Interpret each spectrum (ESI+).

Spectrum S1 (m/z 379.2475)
- abundant (> 25 %): 379.2460 [C22H35O5+ (precursor)]	215.1276 [C11H19O4+]	149.0597 [C9H9O2+]	105.0338 [C7H5O+]
- less abundant (5–25 %): 156.0766	125.0962 [C8H13O+]	110.0716	109.1014 [C8H13+]	107.0858 [C8H11+]	99.0445 [C5H7O2+]	95.0860 [C7H11+]	95.0496 [C6H7O+]	93.0702 [C7H9+]	81.0704 [C6H9+]
Assignment: Composition C22H35O5+; not identified further. tR 4.7 min.

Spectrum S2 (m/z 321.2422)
- abundant (> 25 %): 277.2156 [C18H29O2+ (C2H4O lost)]	165.1274 [C11H17O+]	151.1117 [C10H15O+]	135.1185	133.1013 [C10H13+]	125.0962 [C8H13O+]	121.1013 [C9H13+]	119.0870	109.1014 [C8H13+]	107.0859 [C8H11+]	99.0808 [C6H11O+]	95.0859 [C7H11+]	93.0703 [C7H9+]	81.0704 [C6H9+]
Assignment: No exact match. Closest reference: FA 18:3;O ([M+H]+ 295.2268), shifted by +26.0157 (+C2H2). (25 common, 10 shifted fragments) Formula C20H32O3, [M+H]+. The formula is firmer than the structure. tR 4.7 min.

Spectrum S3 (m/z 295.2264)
- abundant (> 25 %): 133.0648 [C9H9O+]
- less abundant (5–25 %): 277.2206	151.1117 [C10H15O+]	135.1168 [C10H15+]	133.1011 [C10H13+]	125.0962 [C8H13O+]	121.1013 [C9H13+]	109.1015 [C8H13+]	107.0858 [C8H11+]	99.0808 [C6H11O+]	95.0860 [C7H11+]	93.0704 [C7H9+]	83.0861 [C6H11+]	81.0704 [C6H9+]
Assignment: Ion C18H31O3+, likely [M+H]+ of C18H30O3; structure open. tR 4.8 min.

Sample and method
Species: Homo sapiens
Mass spectrometer: Q Exactive
Sample: material: skin swab
Data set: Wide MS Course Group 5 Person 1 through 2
